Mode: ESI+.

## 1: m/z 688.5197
59.0613 [3] | 87.0448 [10] [C4H7O2+] | 89.0604 [100] [C4H9O2+] | 90.0638 [3] | 133.0862 [53] [C6H13O3+] | 134.0899 [2] | 177.1123 [16] [C8H17O4+] | 221.1386 [3] | 283.1758 [2] | 459.2806 [2] | 503.3068 [45] [C22H47O12+] | 504.3113 [6] | 688.5208 [30] [C34H74NO12+ precursor]
Which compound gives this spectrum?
C34H74NO12+; most likely C34H70O12 as [M+NH4]+. No structure assigned. Likely class: Organooxygen compounds. Estimated probability 0.89. RT = 82 s.
Candidates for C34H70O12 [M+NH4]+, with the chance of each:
CCCCCCCCCCCCOCCOCCOCCOCCOCCOCCOCCOCCOCCOCCOCCO 36%
CCCCCCCCCCC(C)OCCOCCOCCOCCOCCOCCOCCOCCOCCOCCOCCO (in silico) 4%
not listed 60%

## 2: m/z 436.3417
57.0707 [8] [C4H9+] | 59.0612 [16] | 71.0863 [18] [C5H11+] | 74.0971 [2] | 86.0971 [9] | 102.1281 [2] | 113.1326 [3] | 125.0002 [2] | 149.0235 [100] [C8H5O3+] | 150.0267 [4] | 163.0155 [4] | 167.0340 [16] [C8H7O4+] | 279.1592 [4]
Annotation?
C26H46NO4+; most likely C26H42O4 as [M+NH4]+. No structure assigned. Estimated probability 0.95. RT = 76 s

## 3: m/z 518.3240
59.0612 [10] | 60.0816 [8] [C3H10N+] | 74.0969 [2] | 86.0971 [30] [C5H12N+] | 88.1127 [3] | 104.1075 [79] [C5H14NO+] | 105.1106 [3] | 119.0493 [2] | 125.0001 [11] [C2H6O4P+] | 184.0735 [100] [C5H15NO4P+] | 185.0765 [3] | 500.3156 [6] [C26H47NO6P+ loss of H2O] | 518.3253 [42] [C26H49NO7P+ precursor]
What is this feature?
lysophosphatidylcholine; LPC 18:3; C26H48NO7P; [M+H]+. RT = 72 s

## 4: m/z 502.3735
57.0707 [17] [C4H9+] | 59.0613 [17] | 71.0863 [45] [C5H11+] | 85.1019 [27] [C6H13+] | 89.0604 [100] | 121.0651 [57] [C8H9O+] | 133.0861 [49] | 165.0912 [27] [C10H13O2+] | 247.2061 [17] [C17H27O+] | 291.2317 [25] | 359.2066 [49] [C18H31O7+] | 361.2737 [21] | 485.3479 [90] [C27H49O7+ loss of NH3] | 502.3781 [16] [C27H52NO7+ precursor]
Best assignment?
Composition C27H52NO7+; not identified further. Likely class: Benzene and substituted derivatives. Estimated probability 1.00. RT = 84 s

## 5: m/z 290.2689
56.0504 [3] [C3H6N+] | 57.0708 [6] [C4H9+] | 58.0660 [4] [C3H8N+] | 71.0863 [3] [C5H11+] | 74.0608 [7] [C3H8NO+] | 88.0764 [17] [C4H10NO+] | 106.0868 [2] [C4H12NO2+] | 109.1018 [2] [C8H13+] | 118.0868 [5] [C5H12NO2+] | 122.0816 [8] [C4H12NO3+] | 126.1280 [1] | 242.2478 [40] [C15H32NO+ loss of CH4O2] | 243.2510 [2] | 290.2692 [100] [C16H36NO3+ precursor]
Identity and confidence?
Composition C16H36NO3+; not identified further. Likely class: Organonitrogen compounds. Estimated probability 0.99. RT = 60 s

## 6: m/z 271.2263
57.0344 [16] [C3H5O+] | 57.0707 [40] [C4H9+] | 67.0550 [10] [C5H7+] | 69.0707 [8] [C5H9+] | 71.0863 [37] [C5H11+] | 81.0706 [13] [C6H9+] | 83.0863 [8] [C6H11+] | 85.1018 [20] [C6H13+] | 95.0861 [28] [C7H11+] | 97.1017 [11] [C7H13+] | 109.1016 [13] [C8H13+] | 197.1901 [7] [C13H25O+ loss of C3H6O2] | 215.2008 [8] [C13H27O2+ loss of C3H4O] | 271.2267 [100] [C16H31O3+ precursor]
What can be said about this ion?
Composition C16H31O3+; not identified further. May be an in-source fragment. Estimated probability 1.00. RT = 86 s

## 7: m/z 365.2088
57.0708 [5] [C4H9+] | 71.0863 [5] [C5H11+] | 81.0707 [3] | 85.1020 [2] | 95.0861 [4] [C7H11+] | 109.1014 [2] | 113.0003 [55] [CH6O4P+] | 169.0262 [100] [C4H10O5P+] | 258.2698 [3] | 302.2964 [4]
Best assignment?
Composition C17H34O6P+; not identified further. This ion alone may not settle the call. Estimated probability 0.93. RT = 56 s

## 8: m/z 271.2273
57.0344 [21] [C3H5O+] | 57.0708 [46] [C4H9+] | 67.0551 [11] [C5H7+] | 69.0706 [10] [C5H9+] | 71.0863 [45] [C5H11+] | 81.0706 [20] [C6H9+] | 85.1019 [24] [C6H13+] | 95.0861 [33] [C7H11+] | 97.1018 [11] [C7H13+] | 109.1017 [17] [C8H13+] | 195.1380 [15] | 197.1906 [12] [C13H25O+ loss of C3H6O2] | 215.2007 [12] [C13H27O2+ loss of C3H4O] | 271.2268 [100] [C16H31O3+ precursor]
Best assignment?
Composition C16H31O3+; not identified further. Estimated probability 1.00. RT = 56 s

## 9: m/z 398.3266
59.0612 [24] | 60.0816 [9] [C3H10N+] | 74.0972 [4] [C4H12N+] | 81.0706 [2] | 85.0291 [100] [C4H5O2+] | 86.0323 [2] | 88.1127 [19] [C5H14N+] | 89.0603 [3] | 102.1283 [4] [C6H16N+] | 109.1018 [2] | 128.1073 [3] | 144.1018 [3] | 398.3266 [59] [C23H44NO4+ precursor]
What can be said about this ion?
acylcarnitine; CAR 16:1; C23H43NO4; [M+H]+. Double-bond position and branching are not determined. RT = 72 s

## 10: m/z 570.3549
59.0612 [12] | 60.0816 [7] [C3H10N+] | 74.0971 [3] | 86.0971 [27] [C5H12N+] | 104.1075 [54] [C5H14NO+] | 125.0001 [12] [C2H6O4P+] | 184.0735 [100] [C5H15NO4P+] | 185.0773 [3] | 552.3461 [4] [C30H51NO6P+ loss of H2O] | 570.3549 [32] [C30H53NO7P+ precursor]
What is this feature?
[M+H]+ of LPC 22:5, C30H52NO7P (rule-based lipid annotation). The chain is known only by its carbons and double bonds. RT = 86 s

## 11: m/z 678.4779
57.0708 [16] [C4H9+] | 71.0863 [41] [C5H11+] | 85.1019 [23] [C6H13+] | 87.0447 [22] [C4H7O2+] | 89.0603 [100] [C4H9O2+] | 121.0650 [22] [C8H9O+] | 133.0862 [55] [C6H13O3+] | 147.0807 [11] [C10H11O+] | 165.0909 [11] [C10H13O2+] | 177.1125 [16] [C8H17O4+] | 247.2055 [19] [C17H27O+] | 291.2316 [24] [C19H31O2+] | 661.4530 [41] [C35H65O11+ loss of NH3] | 678.4793 [62] [C35H68NO11+ precursor]
What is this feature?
Composition C35H68NO11+; not identified further. Estimated probability 0.99. RT = 76 s

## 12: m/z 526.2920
59.0612 [31] | 62.0609 [21] [C2H8NO+] | 67.0550 [24] [C5H7+] | 79.0550 [22] [C6H7+] | 81.0706 [18] [C6H9+] | 91.0548 [23] [C7H7+] | 93.0705 [23] [C7H9+] | 95.0860 [12] [C7H11+] | 104.1076 [15] | 105.0704 [15] [C8H9+] | 119.0858 [12] [C9H11+] | 385.2739 [100] | 386.2770 [19] | 508.2842 [12] [C27H43NO6P+ loss of H2O]
What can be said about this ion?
[M+H]+ of LPE 22:6, C27H44NO7P (rule-based lipid annotation). Double-bond position and branching are not determined. RT = 79 s

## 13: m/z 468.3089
57.0706 [3] | 59.0612 [10] | 60.0816 [8] [C3H10N+] | 71.0862 [3] | 86.0971 [29] [C5H12N+] | 104.1075 [87] [C5H14NO+] | 105.1106 [3] | 125.0000 [12] [C2H6O4P+] | 184.0734 [100] [C5H15NO4P+] | 185.0769 [3] | 198.0893 [6] [C6H17NO4P+] | 285.2408 [3] | 450.2988 [6] [C22H45NO6P+ loss of H2O] | 468.3091 [52] [C22H47NO7P+ precursor]
What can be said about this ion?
Fragments are those of a lysophosphatidylcholine. Mass fits LPC 14:0, C22H46NO7P, as [M+H]+. RT = 73 s

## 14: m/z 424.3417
59.0612 [5] | 60.0816 [12] [C3H10N+] | 67.0551 [2] | 69.0707 [7] [C5H9+] | 81.0707 [3] | 83.0863 [4] [C6H11+] | 85.0291 [100] [C4H5O2+] | 86.0324 [2] | 88.1127 [10] [C5H14N+] | 95.0861 [4] | 97.1018 [3] | 144.1020 [3] | 379.3055 [3] | 424.3423 [66] [C25H46NO4+ precursor]
Annotation?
Composition C25H46NO4+; not identified further. Estimated probability 1.00. RT = 74 s

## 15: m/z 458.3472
57.0708 [20] [C4H9+] | 59.0612 [37] | 71.0863 [58] [C5H11+] | 85.1018 [26] [C6H13+] | 89.0603 [91] | 121.0651 [75] [C8H9O+] | 133.0862 [48] | 165.0912 [38] [C10H13O2+] | 209.1175 [13] [C12H17O3+] | 247.2057 [16] [C17H27O+] | 291.2322 [17] | 315.1804 [100] [C16H27O6+] | 441.3213 [99] [C25H45O6+ loss of NH3] | 442.3250 [15]
Which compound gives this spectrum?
Composition C25H48NO6+; not identified further. Estimated probability 1.00. RT = 83 s

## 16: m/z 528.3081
57.0708 [32] [C4H9+] | 59.0613 [21] | 67.0551 [19] [C5H7+] | 71.0863 [48] [C5H11+] | 85.1018 [32] [C6H13+] | 88.1127 [25] [C5H14N+] | 91.0549 [17] [C7H7+] | 93.0705 [15] [C7H9+] | 101.0603 [19] [C5H9O2+] | 111.0445 [17] [C6H7O2+] | 129.0550 [25] [C6H9O3+] | 311.2578 [24] [C19H35O3+] | 387.2896 [100] [C25H39O3+] | 388.2930 [19]
Best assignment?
Level 3: LPE 22:5 | C27H46NO7P | [M+H]+. The chain is known only by its carbons and double bonds. RT = 88 s

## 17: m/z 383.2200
57.0343 [6] [C3H5O+] | 57.0708 [16] [C4H9+] | 59.0613 [6] | 71.0863 [20] [C5H11+] | 81.0706 [8] [C6H9+] | 85.1018 [11] [C6H13+] | 88.1127 [24] | 95.0861 [14] [C7H11+] | 109.1017 [7] [C8H13+] | 113.0003 [24] [CH6O4P+] | 119.0494 [5] [C8H7O+] | 169.0262 [30] [C4H10O5P+] | 271.2268 [100] [C16H31O3+] | 272.2301 [13]
Annotation?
C17H36O7P+; most likely C17H35O7P as [M+H]+. No structure assigned. Estimated probability 0.95. RT = 59 s.
Candidates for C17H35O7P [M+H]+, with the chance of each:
CCCCCCCCCCCCC(=O)OCC(O)COP(=O)(O)OC (in silico) 15%
not listed 85%

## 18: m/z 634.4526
57.0707 [13] [C4H9+ from *CCCC] | 71.0863 [39] [C5H11+ from *CCCCC] | 85.1018 [22] [C6H13+ from *CCCCCC] | 87.0446 [16] [C4H7O2+] | 89.0603 [100] [C4H9O2+ from *CCOCCO] | 121.0651 [23] [C8H9O+] | 133.0862 [55] [C6H13O3+ from *CCOCCOCCO] | 147.0802 [10] [C10H11O+] | 177.1123 [16] [C8H17O4+ from *CCOCCOCCOCCO] | 247.2058 [25] [C17H27O+ from *CCOc1ccc(CCCCCCCCC)cc1] | 291.2316 [26] [C19H31O2+ from *CCOCCOc1ccc(CCCCCCCCC)cc1] | 617.4261 [50] [C33H61O10+ loss of NH3] | 618.4307 [11] | 634.4526 [62] [C33H64NO10+ precursor]
What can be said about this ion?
Nonoxynol-9, C33H60O10, [M+NH4]+, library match (level 2). SMILES CCCCCCCCCc1ccc(OCCOCCOCCOCCOCCOCCOCCOCCOCCO)cc1. RT = 77 s

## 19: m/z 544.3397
60.0816 [4] | 86.0971 [18] [C5H12N+] | 104.1075 [3] | 125.0001 [10] [C2H6O4P+] | 184.0734 [100] [C5H15NO4P+] | 185.0770 [3] | 544.3403 [10] [C28H51NO7P+ precursor]
Which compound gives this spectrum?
Level 3: LPC 20:4 | C28H50NO7P | [M+H]+. RT = 68 s

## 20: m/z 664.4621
57.0708 [41] [C4H9+] | 87.0447 [19] [C4H7O2+] | 89.0603 [100] [C4H9O2+] | 121.0652 [23] [C8H9O+] | 133.0861 [53] [C6H13O3+] | 147.0805 [14] [C10H11O+] | 165.0910 [13] [C10H13O2+] | 177.1127 [15] [C8H17O4+] | 233.1900 [33] | 277.2163 [29] [C18H29O2+] | 535.3130 [6] | 647.4371 [42] [C34H63O11+ loss of NH3] | 648.4409 [11] | 664.4631 [88] [C34H66NO11+ precursor]
Which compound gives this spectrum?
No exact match. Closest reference: Nonoxynol-9, CCCCCCCCCc1ccc(OCCOCCOCCOCCOCCOCCOCCOCCOCCO)cc1 ([M+NH4]+ 634.4525), shifted by +30.0106 (+CH2O). Ion C34H66NO11+, neutral C34H62O11. Treat the relationship as a lead only. RT = 65 s

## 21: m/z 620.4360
57.0708 [36] [C4H9+] | 87.0447 [14] [C4H7O2+] | 89.0603 [100] [C4H9O2+] | 121.0651 [25] [C8H9O+] | 133.0862 [48] [C6H13O3+] | 147.0805 [14] [C10H11O+] | 165.0912 [12] [C10H13O2+] | 177.1126 [12] [C8H17O4+] | 233.1899 [25] [C16H25O+] | 277.2163 [26] [C18H29O2+] | 491.2867 [7] [C24H43O10+] | 603.4105 [42] [C32H59O10+ loss of NH3] | 604.4143 [10] | 620.4372 [63] [C32H62NO10+ precursor]
Annotation?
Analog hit: Nonoxynol-9 | CCCCCCCCCc1ccc(OCCOCCOCCOCCOCCOCCOCCOCCOCCO)cc1 | [M+NH4]+ | delta -14.0157 | -CH2. Ion C32H62NO10+, neutral C32H58O10. Probably one CH2 fewer (demethylated form or lower homolog); the site is not known. Treat the relationship as a lead only. RT = 65 s

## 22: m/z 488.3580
57.0708 [39] [C4H9+] | 59.0612 [18] | 89.0603 [100] | 121.0651 [56] [C8H9O+] | 133.0862 [50] | 147.0804 [14] [C10H11O+] | 165.0911 [30] [C10H13O2+] | 177.1124 [13] | 233.1900 [24] [C16H25O+] | 277.2163 [25] | 359.2065 [54] [C18H31O7+] | 471.3321 [93] [C26H47O7+ loss of NH3] | 472.3356 [18] | 488.3588 [33] [C26H50NO7+ precursor]
Annotation?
Composition C26H50NO7+; not identified further. Estimated probability 1.00. RT = 69 s

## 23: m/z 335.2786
57.0707 [23] [C4H9+] | 69.0708 [6] [C5H9+] | 71.0863 [32] [C5H11+] | 81.0707 [7] [C6H9+] | 85.1018 [23] [C6H13+] | 89.0603 [100] | 95.0864 [6] [C7H11+] | 109.1021 [7] [C8H13+] | 133.0862 [32] | 151.0974 [6] [C6H15O4+] | 177.1120 [7] | 195.1227 [24] [C8H19O5+] | 280.2648 [6] | 335.2788 [23] [C18H39O5+ precursor]
Annotation?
Composition C18H39O5+; not identified further. Estimated probability 1.00. RT = 76 s

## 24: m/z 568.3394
60.0816 [4] | 86.0970 [20] [C5H12N+] | 104.1075 [5] [C5H14NO+] | 125.0001 [11] [C2H6O4P+] | 184.0734 [100] [C5H15NO4P+] | 185.0771 [3] | 568.3401 [10] [C30H51NO7P+ precursor]
Which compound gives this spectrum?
LPC 22:6, C30H50NO7P, [M+H]+; lysophosphatidylcholine by its class-specific fragments. RT = 67 s

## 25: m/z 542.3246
59.0612 [4] | 60.0816 [4] [C3H10N+] | 86.0971 [19] [C5H12N+] | 104.1075 [15] [C5H14NO+] | 125.0000 [11] [C2H6O4P+] | 184.0734 [100] [C5H15NO4P+] | 185.0770 [4] | 542.3246 [12] [C28H49NO7P+ precursor]
Identity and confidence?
lysophosphatidylcholine; LPC 20:5; C28H48NO7P; [M+H]+. The chain is known only by its carbons and double bonds. RT = 61 s

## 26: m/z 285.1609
57.0707 [17] [C4H9+] | 91.0547 [3] | 95.0497 [15] | 147.1169 [5] [C11H15+] | 173.0362 [100] [C7H10O3P+] | 174.0397 [4] | 229.0988 [68] [C11H18O3P+ loss of C4H8] | 230.1022 [4] | 285.1623 [2] [C15H26O3P+ precursor]
What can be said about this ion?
C15H26O3P+; most likely C15H25O3P as [M+H]+. No structure assigned. Likely class: Benzene and substituted derivatives. Estimated probability 0.98. RT = 71 s.
Candidates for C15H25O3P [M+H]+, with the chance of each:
(2,4-ditert-butylphenoxy)-methylphosphinic acid, CC(C)(C)c1ccc(OP(C)(=O)O)c(C(C)(C)C)c1 32%
(2,4-ditert-butylphenyl) methyl hydrogen phosphite, COP(O)Oc1ccc(C(C)(C)C)cc1C(C)(C)C 18%
not listed 50%

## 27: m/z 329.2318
57.0707 [49] [C4H9+] | 59.0613 [42] | 67.0550 [18] [C5H7+] | 69.0706 [19] [C5H9+] | 71.0499 [51] [C4H7O+] | 71.0863 [51] [C5H11+] | 85.1018 [22] [C6H13+] | 95.0860 [36] [C7H11+] | 97.1017 [17] [C7H13+] | 109.1019 [32] [C8H13+] | 195.1382 [55] [C12H19O2+] | 196.1419 [20] | 255.1598 [27] [C14H23O4+ loss of C4H10O] | 329.2328 [100] [C18H33O5+ precursor]
What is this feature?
Level 4: C18H33O5+. RT = 67 s

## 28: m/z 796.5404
57.0708 [43] [C4H9+] | 87.0447 [26] [C4H7O2+] | 89.0603 [100] [C4H9O2+] | 121.0650 [21] [C8H9O+] | 131.0709 [6] [C6H11O3+] | 133.0862 [48] [C6H13O3+] | 135.0807 [6] [C9H11O+] | 147.0804 [15] [C10H11O+] | 165.0913 [6] [C10H13O2+] | 177.1126 [16] [C8H17O4+] | 233.1902 [27] [C16H25O+] | 277.2167 [24] [C18H29O2+] | 779.5177 [18] [C40H75O14+ loss of NH3] | 796.5419 [61] [C40H78NO14+ precursor]
What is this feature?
C40H78NO14+; most likely C40H74O14 as [M+NH4]+. No structure assigned. Likely class: Benzene and substituted derivatives. Estimated probability 0.98. RT = 64 s.
Candidates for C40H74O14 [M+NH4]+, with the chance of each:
Triton X-100.13, CC(C)(C)CC(C)(C)c1ccc(OCCOCCOCCOCCOCCOCCOCCOCCOCCOCCOCCOCCOCCO)cc1 48%
CCCCCCCCc1ccc(OCCOCCOCCOCCOCCOCCOCCOCCOCCOCCOCCOCCOCCO)cc1 15%
not listed 37%

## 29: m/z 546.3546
60.0816 [4] | 71.0863 [2] | 86.0971 [15] [C5H12N+] | 89.0603 [6] | 104.1075 [6] [C5H14NO+] | 121.0651 [2] | 125.0001 [8] [C2H6O4P+] | 133.0862 [3] | 184.0734 [100] [C5H15NO4P+] | 185.0770 [4] | 529.3743 [4] | 546.3501 [10]
Identity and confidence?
Lipid: LPC 20:3 (C28H52NO7P, [M+H]+). The chain is known only by its carbons and double bonds. RT = 81 s

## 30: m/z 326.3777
57.0706 [2] [C4H9+] | 58.0660 [2] [C3H8N+] | 59.0612 [1] | 69.0706 [1] | 71.0862 [1] [C5H11+] | 81.0707 [1] | 85.1018 [1] | 95.0860 [1] | 103.0759 [1] | 184.2056 [1] | 186.2218 [11] [C12H28N+] | 326.3782 [100] [C22H48N+ precursor]
Annotation?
Level 2: Didecyl-dimethylammonium | C22H48N | [M]+ | CCCCCCCCCC[N+](C)(C)CCCCCCCCCC Chain, branch and double-bond positions are not determined. RT = 85 s

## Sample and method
Species: Homo sapiens
Extract: chloroform/methanol (2:1)
Material: plasma
Study: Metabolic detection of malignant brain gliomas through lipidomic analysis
